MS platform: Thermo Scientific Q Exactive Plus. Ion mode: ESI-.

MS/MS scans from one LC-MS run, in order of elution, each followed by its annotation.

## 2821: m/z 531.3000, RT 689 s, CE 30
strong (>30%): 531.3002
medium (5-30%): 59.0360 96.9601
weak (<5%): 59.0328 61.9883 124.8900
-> C27H47O8S-; most likely C27H48O8S as [M-H]-. No structure assigned. Likely class: Steroids and steroid derivatives. (p = 0.95).
Ranked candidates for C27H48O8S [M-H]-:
- CC(C)C(O)CCC(C)C1CC(OS(=O)(=O)O)C2C3CC(O)C4(O)CC(O)CCC4(C)C3CCC12C (15%)
- 5b-Cyprinol sulfate, CC(CCCC(CO)COS(=O)(=O)O)C1CCC2C3C(O)CC4CC(O)CCC4(C)C3CC(O)C12C (9%)
- CC(C)CCCC(C)C1C(OS(=O)(=O)O)C(O)C2C3CC(O)C4(O)CC(O)CCC4(C)C3CCC21C (7%)
- CC(CCCC(C)C1CC(O)C2C3CC(O)C4(O)CC(O)CCC4(C)C3CCC12C)COS(=O)(=O)O (4%)
- CC(CO)CCCC(C)C1CC(OS(=O)(=O)O)C2C3CC(O)C4(O)CC(O)CCC4(C)C3CCC12C (4%)
- none of these (61%)
Peak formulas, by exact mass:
- m/z 96.9601 HO4S-
- m/z 531.3002 C27H47O8S- (precursor)

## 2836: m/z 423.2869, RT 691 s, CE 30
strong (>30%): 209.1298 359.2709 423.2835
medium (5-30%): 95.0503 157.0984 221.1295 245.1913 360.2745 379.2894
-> Precursor ion composition C23H39N2O5-; no structure assigned.
Peak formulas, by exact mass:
- m/z 95.0503 C6H7O-
- m/z 157.0984 C7H13N2O2-
- m/z 209.1298 C11H17N2O2-
- m/z 221.1295 C12H17N2O2-
- m/z 245.1913 C17H25O-
- m/z 359.2709 C22H35N2O2- (CH2O2 + H2O lost)
- m/z 423.2835 C23H39N2O5- (precursor)

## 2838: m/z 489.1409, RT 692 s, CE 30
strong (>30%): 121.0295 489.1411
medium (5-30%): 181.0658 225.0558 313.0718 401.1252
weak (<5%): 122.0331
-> The ion is C24H25O11-. (p = 0.97).
Ranked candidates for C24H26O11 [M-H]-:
- O=C(OCCO)c1ccc(C(=O)OCCOC(=O)c2ccc(C(=O)OCCOCCO)cc2)cc1 (13%)
- none of these (87%)
Peak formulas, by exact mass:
- m/z 121.0295 C7H5O2-
- m/z 181.0658 C13H9O-
- m/z 225.0558 C14H9O3-
- m/z 313.0718 C17H13O6-
- m/z 401.1252 C21H21O8- (C3H4O3 lost)
- m/z 489.1411 C24H25O11- (precursor)

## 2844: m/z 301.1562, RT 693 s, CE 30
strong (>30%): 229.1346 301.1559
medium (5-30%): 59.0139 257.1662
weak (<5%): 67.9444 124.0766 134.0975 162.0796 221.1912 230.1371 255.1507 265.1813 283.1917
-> C17H21N2O3-; most likely C17H22N2O3 as [M-H]-. No structure assigned. Likely class: Tetrapyrroles and derivatives. (p = 0.97).
Ranked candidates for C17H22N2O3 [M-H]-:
- CCC1=C(C)C(=O)NC1=Cc1[nH]c(C)c(CCC(=O)O)c1C (6%)
- CCC1=C(CC)C(=Cc2[nH]cc(CCC(=O)O)c2C)NC1=O (4%)
- CCC1=C(C)C(=O)NC1=Cc1cc(C)c(CCCC(=O)O)[nH]1 (4%)
- none of these (86%)
Peak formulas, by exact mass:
- m/z 59.0139 C2H3O2-
- m/z 134.0975 C9H12N-
- m/z 229.1346 C14H17N2O- (C3H4O2 lost)
- m/z 257.1662 C16H21N2O- (CO2 lost)
- m/z 301.1559 C17H21N2O3- (precursor)

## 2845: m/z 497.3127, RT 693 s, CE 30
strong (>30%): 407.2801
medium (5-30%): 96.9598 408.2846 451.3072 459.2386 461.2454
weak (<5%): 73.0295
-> The ion is C27H45O8-. Likely class: Steroids and steroid derivatives. (p = 0.99).
Peak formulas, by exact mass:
- m/z 407.2801 C24H39O5- (C3H6O3 lost)
- m/z 451.3072 C26H43O6- (CH2O2 lost)

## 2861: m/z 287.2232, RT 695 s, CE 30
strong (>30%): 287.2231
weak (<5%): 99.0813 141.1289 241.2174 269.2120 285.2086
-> The ion is C16H31O4-. Likely class: Fatty Acyls. (p = 1.00).
Peak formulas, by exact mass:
- m/z 99.0813 C6H11O-
- m/z 141.1289 C9H17O-
- m/z 241.2174 C15H29O2- (CH2O2 lost)
- m/z 269.2120 C16H29O3- (H2O lost)
- m/z 287.2231 C16H31O4- (precursor)

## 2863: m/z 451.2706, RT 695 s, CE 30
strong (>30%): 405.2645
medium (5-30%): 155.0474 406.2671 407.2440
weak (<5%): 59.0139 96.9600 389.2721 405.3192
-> The ion is C25H39O7-. Likely class: Steroids and steroid derivatives. Another ion of the same compound would help confirm this. (p = 0.92).
Peak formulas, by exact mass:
- m/z 405.2645 C24H37O5- (CH2O2 lost)
- m/z 407.2440 C23H35O6- (C2H4O lost)

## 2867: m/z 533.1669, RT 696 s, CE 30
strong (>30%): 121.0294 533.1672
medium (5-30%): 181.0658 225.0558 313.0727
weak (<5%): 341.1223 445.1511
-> The ion is C26H29O12-. (p = 1.00).
Peak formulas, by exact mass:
- m/z 121.0294 C7H5O2-
- m/z 181.0658 C13H9O-
- m/z 225.0558 C14H9O3-
- m/z 313.0727 C17H13O6-
- m/z 445.1511 C23H25O9- (C3H4O3 lost)
- m/z 533.1672 C26H29O12- (precursor)

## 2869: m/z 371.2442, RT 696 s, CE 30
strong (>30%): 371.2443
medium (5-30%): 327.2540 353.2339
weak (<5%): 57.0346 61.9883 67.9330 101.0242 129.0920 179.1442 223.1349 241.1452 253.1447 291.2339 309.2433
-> The ion is C20H35O6-. (p = 0.98).
Peak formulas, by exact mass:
- m/z 57.0346 C3H5O-
- m/z 101.0242 C4H5O3-
- m/z 129.0920 C7H13O2-
- m/z 179.1442 C12H19O-
- m/z 223.1349 C13H19O3-
- m/z 241.1452 C13H21O4-
- m/z 253.1447 C14H21O4-
- m/z 291.2339 C19H31O2- (CH4O4 lost)
- m/z 309.2433 C19H33O3- (CH2O3 lost)
- m/z 327.2540 C19H35O4- (CO2 lost)
- m/z 353.2339 C20H33O5- (H2O lost)
- m/z 371.2443 C20H35O6- (precursor)

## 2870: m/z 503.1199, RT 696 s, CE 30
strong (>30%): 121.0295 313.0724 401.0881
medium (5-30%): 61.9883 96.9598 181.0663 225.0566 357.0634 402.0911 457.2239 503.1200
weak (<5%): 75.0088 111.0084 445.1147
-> The ion is C24H23O12-. (p = 0.97).
Peak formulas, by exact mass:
- m/z 75.0088 C2H3O3-
- m/z 121.0295 C7H5O2-
- m/z 181.0663 C13H9O-
- m/z 225.0566 C14H9O3-
- m/z 313.0724 C17H13O6-
- m/z 401.0881 C20H17O9-
- m/z 445.1147 C22H21O10- (C2H2O2 lost)
- m/z 503.1200 C24H23O12- (precursor)

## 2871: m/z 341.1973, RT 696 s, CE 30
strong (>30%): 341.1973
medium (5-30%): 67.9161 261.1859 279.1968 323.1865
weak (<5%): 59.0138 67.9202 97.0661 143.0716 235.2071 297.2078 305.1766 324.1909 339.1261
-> C18H29O6-; most likely C18H30O6 as [M-H]-. No structure assigned. (p = 0.95).
Ranked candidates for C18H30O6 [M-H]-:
- O=C(O)CCCCCC1OC1CCC1OC1CCCCCC(=O)O (4%)
- 4-[3,5-bis(3-carboxypropyl)cyclohexyl]butanoic acid, O=C(O)CCCC1CC(CCCC(=O)O)CC(CCCC(=O)O)C1 (4%)
- none of these (92%)
Peak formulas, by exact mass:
- m/z 59.0138 C2H3O2-
- m/z 97.0661 C6H9O-
- m/z 143.0716 C7H11O3-
- m/z 235.2071 C16H27O-
- m/z 261.1859 C17H25O2- (CH4O4 lost)
- m/z 279.1968 C17H27O3- (CH2O3 lost)
- m/z 297.2078 C17H29O4- (CO2 lost)
- m/z 305.1766 C18H25O4- (2 H2O lost)
- m/z 323.1865 C18H27O5- (H2O lost)
- m/z 341.1973 C18H29O6- (precursor)

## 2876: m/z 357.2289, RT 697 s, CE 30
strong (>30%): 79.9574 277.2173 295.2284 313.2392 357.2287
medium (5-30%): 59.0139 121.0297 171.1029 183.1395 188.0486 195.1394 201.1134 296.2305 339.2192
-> C19H33O6-; most likely C19H34O6 as [M-H]-. No structure assigned. (p = 0.94).
Peak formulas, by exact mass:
- m/z 59.0139 C2H3O2-
- m/z 121.0297 C7H5O2-
- m/z 171.1029 C9H15O3-
- m/z 183.1395 C11H19O2-
- m/z 195.1394 C12H19O2-
- m/z 201.1134 C10H17O4-
- m/z 277.2173 C18H29O2- (CH4O4 lost)
- m/z 295.2284 C18H31O3- (CH2O3 lost)
- m/z 313.2392 C18H33O4- (CO2 lost)
- m/z 339.2192 C19H31O5- (H2O lost)
- m/z 357.2287 C19H33O6- (precursor)

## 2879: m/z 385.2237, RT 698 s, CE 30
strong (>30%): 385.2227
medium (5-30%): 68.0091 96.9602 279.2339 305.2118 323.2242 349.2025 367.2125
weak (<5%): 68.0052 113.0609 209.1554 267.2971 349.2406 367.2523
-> The ion is C20H33O7-. (p = 0.91).
Peak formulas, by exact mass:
- m/z 113.0609 C6H9O2-
- m/z 209.1554 C13H21O2-
- m/z 279.2339 C18H31O2-
- m/z 305.2118 C19H29O3- (CH4O4 lost)
- m/z 323.2242 C19H31O4- (CH2O3 lost)
- m/z 349.2025 C20H29O5- (2 H2O lost)
- m/z 367.2125 C20H31O6- (H2O lost)
- m/z 385.2227 C20H33O7- (precursor)

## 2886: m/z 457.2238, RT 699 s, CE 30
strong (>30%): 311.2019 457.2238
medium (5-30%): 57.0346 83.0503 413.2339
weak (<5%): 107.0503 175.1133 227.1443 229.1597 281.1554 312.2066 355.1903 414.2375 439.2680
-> The ion is C26H33O7-. (p = 1.00).
Peak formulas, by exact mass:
- m/z 57.0346 C3H5O-
- m/z 83.0503 C5H7O-
- m/z 107.0503 C7H7O-
- m/z 175.1133 C12H15O-
- m/z 227.1443 C16H19O-
- m/z 229.1597 C16H21O-
- m/z 281.1554 C19H21O2-
- m/z 311.2019 C21H27O2-
- m/z 355.1903 C22H27O4-
- m/z 413.2339 C25H33O5- (CO2 lost)
- m/z 457.2238 C26H33O7- (precursor)

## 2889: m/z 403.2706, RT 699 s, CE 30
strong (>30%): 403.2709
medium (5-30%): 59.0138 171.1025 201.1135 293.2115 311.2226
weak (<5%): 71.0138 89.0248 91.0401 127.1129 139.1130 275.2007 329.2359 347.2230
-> The ion is C21H39O7-. Likely class: Fatty Acyls. (p = 0.99).
Peak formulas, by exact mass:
- m/z 59.0138 C2H3O2-
- m/z 71.0138 C3H3O2-
- m/z 89.0248 C3H5O3-
- m/z 91.0401 C3H7O3-
- m/z 127.1129 C8H15O-
- m/z 139.1130 C9H15O-
- m/z 171.1025 C9H15O3-
- m/z 201.1135 C10H17O4-
- m/z 275.2007 C18H27O2-
- m/z 293.2115 C18H29O3-
- m/z 311.2226 C18H31O4- (C3H8O3 lost)
- m/z 403.2709 C21H39O7- (precursor)

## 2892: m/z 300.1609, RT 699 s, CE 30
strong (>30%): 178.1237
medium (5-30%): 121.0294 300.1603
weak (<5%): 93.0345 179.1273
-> C18H22NO3-; most likely C18H23NO3 as [M-H]-. No structure assigned. Likely class: Phenols. (p = 0.98).
Ranked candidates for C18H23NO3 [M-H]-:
- N-[(3,4-dihydroxyphenyl)methyl]adamantane-1-carboxamide, O=C(NCc1ccc(O)c(O)c1)C12CC3CC(CC(C3)C1)C2 (16%)
- O=C(CCc1ccc(O)c(O)c1)NC12CC3CC(CC1C3)C2 (12%)
- none of these (72%)
Peak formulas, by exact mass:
- m/z 121.0294 C7H5O2-
- m/z 178.1237 C11H16NO-
- m/z 300.1603 C18H22NO3- (precursor)

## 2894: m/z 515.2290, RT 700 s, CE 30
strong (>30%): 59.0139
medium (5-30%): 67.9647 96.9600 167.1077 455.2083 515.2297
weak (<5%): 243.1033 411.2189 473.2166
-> The ion is C28H35O9-. (p = 0.96).
Peak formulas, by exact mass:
- m/z 59.0139 C2H3O2-
- m/z 167.1077 C10H15O2-
- m/z 243.1033 C15H15O3-
- m/z 411.2189 C25H31O5-
- m/z 455.2083 C26H31O7- (C2H4O2 lost)
- m/z 515.2297 C28H35O9- (precursor)

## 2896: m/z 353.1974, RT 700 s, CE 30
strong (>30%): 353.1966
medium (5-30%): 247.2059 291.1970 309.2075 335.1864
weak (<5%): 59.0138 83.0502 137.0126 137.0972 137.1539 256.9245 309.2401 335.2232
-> Best ion formula, uncertain: C19H29O6-. (p = 0.89).
Peak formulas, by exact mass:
- m/z 59.0138 C2H3O2-
- m/z 83.0502 C5H7O-
- m/z 137.0972 C9H13O-
- m/z 247.2059 C17H27O-
- m/z 291.1970 C18H27O3- (CH2O3 lost)
- m/z 309.2075 C18H29O4- (CO2 lost)
- m/z 335.1864 C19H27O5- (H2O lost)
- m/z 353.1966 C19H29O6- (precursor)

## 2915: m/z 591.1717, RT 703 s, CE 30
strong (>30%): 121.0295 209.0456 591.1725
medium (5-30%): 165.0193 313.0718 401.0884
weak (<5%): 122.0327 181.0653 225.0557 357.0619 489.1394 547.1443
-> C28H31O14-; most likely C28H32O14 as [M-H]-. No structure assigned. (p = 0.91).
Peak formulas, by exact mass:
- m/z 121.0295 C7H5O2-
- m/z 165.0193 C8H5O4-
- m/z 209.0456 C10H9O5-
- m/z 225.0557 C14H9O3-
- m/z 313.0718 C17H13O6-
- m/z 401.0884 C20H17O9-
- m/z 489.1394 C24H25O11-
- m/z 547.1443 C26H27O13- (C2H4O lost)
- m/z 591.1725 C28H31O14- (precursor)

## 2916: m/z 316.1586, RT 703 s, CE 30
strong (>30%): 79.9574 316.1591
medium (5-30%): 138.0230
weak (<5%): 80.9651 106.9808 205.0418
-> C15H26NO4S-; most likely C15H27NO4S as [M-H]-. No structure assigned. (p = 0.91).
Peak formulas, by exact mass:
- m/z 80.9651 HO3S-
- m/z 106.9808 C2H3O3S-
- m/z 138.0230 C3H8NO3S-
- m/z 316.1591 C15H26NO4S- (precursor)

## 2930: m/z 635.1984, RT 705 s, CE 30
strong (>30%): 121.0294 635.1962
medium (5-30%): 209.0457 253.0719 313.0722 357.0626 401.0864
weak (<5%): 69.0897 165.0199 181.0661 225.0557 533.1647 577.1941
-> C30H35O15-; most likely C30H36O15 as [M-H]-. No structure assigned. (p = 0.73).
Peak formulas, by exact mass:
- m/z 121.0294 C7H5O2-
- m/z 165.0199 C8H5O4-
- m/z 209.0457 C10H9O5-
- m/z 225.0557 C14H9O3-
- m/z 253.0719 C12H13O6-
- m/z 313.0722 C17H13O6-
- m/z 357.0626 C18H13O8-
- m/z 401.0864 C20H17O9-
- m/z 635.1962 C30H35O15- (precursor)

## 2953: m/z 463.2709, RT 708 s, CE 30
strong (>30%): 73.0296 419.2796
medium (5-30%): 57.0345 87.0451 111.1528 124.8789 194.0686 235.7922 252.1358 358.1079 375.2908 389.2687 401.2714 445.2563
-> Best ion formula, uncertain: C26H39O7-. (p = 0.82).
Peak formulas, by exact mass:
- m/z 57.0345 C3H5O-
- m/z 73.0296 C3H5O2-
- m/z 87.0451 C4H7O2-
- m/z 252.1358 C14H20O4-•
- m/z 375.2908 C24H39O3- (C2O4 lost)
- m/z 389.2687 C24H37O4- (C2H2O3 lost)
- m/z 401.2714 C25H37O4- (CH2O3 lost)
- m/z 419.2796 C25H39O5- (CO2 lost)

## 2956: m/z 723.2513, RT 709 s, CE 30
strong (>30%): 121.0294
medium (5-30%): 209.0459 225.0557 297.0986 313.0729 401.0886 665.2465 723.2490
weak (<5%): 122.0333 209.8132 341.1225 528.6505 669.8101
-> C34H43O17-; most likely C34H44O17 as [M-H]-. No structure assigned. (p = 0.74).
Peak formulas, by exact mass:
- m/z 121.0294 C7H5O2-
- m/z 209.0459 C10H9O5-
- m/z 225.0557 C14H9O3-
- m/z 297.0986 C14H17O7-
- m/z 313.0729 C17H13O6-
- m/z 341.1225 C16H21O8-
- m/z 401.0886 C20H17O9-
- m/z 665.2465 C32H41O15- (C2H2O2 lost)
- m/z 723.2490 C34H43O17- (precursor)

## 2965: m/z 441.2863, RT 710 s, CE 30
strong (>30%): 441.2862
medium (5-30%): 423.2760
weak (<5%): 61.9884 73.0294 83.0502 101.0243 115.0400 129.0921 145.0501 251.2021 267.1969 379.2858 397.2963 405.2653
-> The ion is C24H41O7-. (p = 0.99).
Peak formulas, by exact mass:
- m/z 73.0294 C3H5O2-
- m/z 83.0502 C5H7O-
- m/z 101.0243 C4H5O3-
- m/z 115.0400 C5H7O3-
- m/z 129.0921 C7H13O2-
- m/z 145.0501 C6H9O4-
- m/z 251.2021 C16H27O2-
- m/z 267.1969 C16H27O3-
- m/z 379.2858 C23H39O4- (CH2O3 lost)
- m/z 397.2963 C23H41O5- (CO2 lost)
- m/z 405.2653 C24H37O5- (2 H2O lost)
- m/z 423.2760 C24H39O6- (H2O lost)
- m/z 441.2862 C24H41O7- (precursor)

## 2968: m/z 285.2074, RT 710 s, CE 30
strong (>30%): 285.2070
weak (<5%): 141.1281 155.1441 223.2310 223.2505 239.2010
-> The ion is C16H29O4-. (p = 0.99).
Peak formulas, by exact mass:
- m/z 141.1281 C9H17O-
- m/z 155.1441 C10H19O-
- m/z 239.2010 C15H27O2- (CH2O2 lost)
- m/z 285.2070 C16H29O4- (precursor)

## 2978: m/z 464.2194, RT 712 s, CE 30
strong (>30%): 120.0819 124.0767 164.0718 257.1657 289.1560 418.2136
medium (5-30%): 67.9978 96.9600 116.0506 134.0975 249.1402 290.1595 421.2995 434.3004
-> The ion is C26H30N3O5-. (p = 0.94).
Peak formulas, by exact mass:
- m/z 116.0506 C8H6N-
- m/z 120.0819 C8H10N-
- m/z 124.0767 C7H10NO-
- m/z 134.0975 C9H12N-
- m/z 164.0718 C9H10NO2-
- m/z 249.1402 C17H17N2-
- m/z 257.1657 C16H21N2O-
- m/z 289.1560 C16H21N2O3-
- m/z 418.2136 C25H28N3O3- (CH2O2 lost)

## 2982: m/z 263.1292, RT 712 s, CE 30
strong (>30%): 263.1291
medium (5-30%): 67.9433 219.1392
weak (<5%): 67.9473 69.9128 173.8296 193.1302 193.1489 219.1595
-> The ion is C15H19O4-. (p = 0.94).
Ranked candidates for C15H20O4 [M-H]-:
- Gamma-CEHC, Cc1c(O)cc2c(c1C)OC(C)(CCC(=O)O)CC2 (47%)
- none of these (53%)
Peak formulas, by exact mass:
- m/z 219.1392 C14H19O2- (CO2 lost)
- m/z 263.1291 C15H19O4- (precursor)

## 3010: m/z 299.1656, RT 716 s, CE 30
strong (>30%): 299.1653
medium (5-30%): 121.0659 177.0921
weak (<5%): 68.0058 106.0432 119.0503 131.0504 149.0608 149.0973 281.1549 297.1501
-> C19H24O3, [M-H]-: Centrolobol or an isomer (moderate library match). Oc1ccc(CCCCC(O)CCc2ccc(O)cc2)cc1. Compound class: Diarylheptanoids.
Peak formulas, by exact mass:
- m/z 119.0503 C8H7O-
- m/z 121.0659 C8H9O-
- m/z 131.0504 C9H7O-
- m/z 149.0608 C9H9O2-
- m/z 149.0973 C10H13O-
- m/z 177.0921 C11H13O2-
- m/z 281.1549 C19H21O2- (H2O lost)
- m/z 299.1653 C19H23O3- (precursor)

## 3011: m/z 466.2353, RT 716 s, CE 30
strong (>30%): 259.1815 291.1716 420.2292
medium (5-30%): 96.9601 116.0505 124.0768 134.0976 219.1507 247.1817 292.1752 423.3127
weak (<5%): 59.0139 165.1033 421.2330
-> The ion is C26H32N3O5-. Likely class: Indoles and derivatives. (p = 0.97).
Peak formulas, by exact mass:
- m/z 59.0139 C2H3O2-
- m/z 116.0505 C8H6N-
- m/z 124.0768 C7H10NO-
- m/z 134.0976 C9H12N-
- m/z 165.1033 C9H13N2O-
- m/z 219.1507 C13H19N2O-
- m/z 247.1817 C15H23N2O-
- m/z 259.1815 C16H23N2O-
- m/z 291.1716 C16H23N2O3-
- m/z 420.2292 C25H30N3O3- (CH2O2 lost)

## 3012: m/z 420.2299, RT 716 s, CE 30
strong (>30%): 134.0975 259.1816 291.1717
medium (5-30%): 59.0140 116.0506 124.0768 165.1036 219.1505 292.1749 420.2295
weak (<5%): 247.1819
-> Precursor ion composition C25H30N3O3-; no structure assigned. Co-elutes with 3011, which gives this ion as a fragment: possibly formed in the source.
Peak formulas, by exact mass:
- m/z 59.0140 C2H3O2-
- m/z 116.0506 C8H6N-
- m/z 124.0768 C7H10NO-
- m/z 134.0975 C9H12N-
- m/z 165.1036 C9H13N2O-
- m/z 219.1505 C13H19N2O-
- m/z 247.1819 C15H23N2O-
- m/z 259.1816 C16H23N2O-
- m/z 291.1717 C16H23N2O3-
- m/z 420.2295 C25H30N3O3- (precursor)

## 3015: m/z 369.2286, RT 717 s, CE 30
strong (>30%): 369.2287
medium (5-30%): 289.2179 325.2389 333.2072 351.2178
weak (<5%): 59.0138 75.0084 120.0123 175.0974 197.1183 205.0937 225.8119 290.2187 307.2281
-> C20H33O6-; most likely C20H34O6 as [M-H]-. No structure assigned. (p = 0.99).
Ranked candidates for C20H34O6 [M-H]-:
- 7,14-dioxoicosanedioic acid, O=C(O)CCCCCC(=O)CCCCCCC(=O)CCCCCC(=O)O (20%)
- prostaglandin G1, CCCCCC(C=CC1C2CC(OO2)C1CCCCCCC(=O)O)OO (13%)
- O=C(O)CCCCCCC1OC1CCC1OC1CCCCCCC(=O)O (5%)
- none of these (62%)
Peak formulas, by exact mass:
- m/z 59.0138 C2H3O2-
- m/z 75.0084 C2H3O3-
- m/z 175.0974 C8H15O4-
- m/z 197.1183 C11H17O3-
- m/z 289.2179 C19H29O2- (CH4O4 lost)
- m/z 307.2281 C19H31O3- (CH2O3 lost)
- m/z 325.2389 C19H33O4- (CO2 lost)
- m/z 333.2072 C20H29O4- (2 H2O lost)
- m/z 351.2178 C20H31O5- (H2O lost)
- m/z 369.2287 C20H33O6- (precursor)

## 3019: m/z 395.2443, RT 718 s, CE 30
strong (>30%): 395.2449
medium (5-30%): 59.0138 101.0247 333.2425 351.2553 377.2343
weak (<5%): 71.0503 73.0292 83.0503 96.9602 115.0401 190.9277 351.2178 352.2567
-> C22H35O6-; most likely C22H36O6 as [M-H]-. No structure assigned. (p = 0.79).
Ranked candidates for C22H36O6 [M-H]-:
- Rollicosin, CC1C=C(CC(O)CCCCCCCCCCC(O)C2CCC(=O)O2)C(=O)O1 (26%)
- CCCCCC1(C=CC2C(O)CC(O)C2CC=CCCCC(=O)O)OCCO1 (6%)
- O=C(O)CCC(O)C=CCC1C(O)CC(O)C1C=CC(O)CC1CCCCC1 (in silico) (3%)
- none of these (65%)
Peak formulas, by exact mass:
- m/z 59.0138 C2H3O2-
- m/z 71.0503 C4H7O-
- m/z 73.0292 C3H5O2-
- m/z 83.0503 C5H7O-
- m/z 101.0247 C4H5O3-
- m/z 115.0401 C5H7O3-
- m/z 333.2425 C21H33O3- (CH2O3 lost)
- m/z 351.2178 C20H31O5- (C2H4O lost)
- m/z 351.2553 C21H35O4- (CO2 lost)
- m/z 377.2343 C22H33O5- (H2O lost)
- m/z 395.2449 C22H35O6- (precursor)

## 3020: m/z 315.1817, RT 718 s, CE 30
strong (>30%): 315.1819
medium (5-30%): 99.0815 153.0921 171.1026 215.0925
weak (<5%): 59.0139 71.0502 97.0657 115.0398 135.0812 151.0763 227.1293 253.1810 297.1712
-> C16H27O6-; most likely C16H28O6 as [M-H]-. No structure assigned. (p = 0.98).
Peak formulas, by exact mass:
- m/z 59.0139 C2H3O2-
- m/z 71.0502 C4H7O-
- m/z 97.0657 C6H9O-
- m/z 99.0815 C6H11O-
- m/z 115.0398 C5H7O3-
- m/z 135.0812 C9H11O-
- m/z 151.0763 C9H11O2-
- m/z 153.0921 C9H13O2-
- m/z 171.1026 C9H15O3-
- m/z 215.0925 C10H15O5-
- m/z 227.1293 C12H19O4- (C4H8O2 lost)
- m/z 253.1810 C15H25O3- (CH2O3 lost)
- m/z 297.1712 C16H25O5- (H2O lost)
- m/z 315.1819 C16H27O6- (precursor)
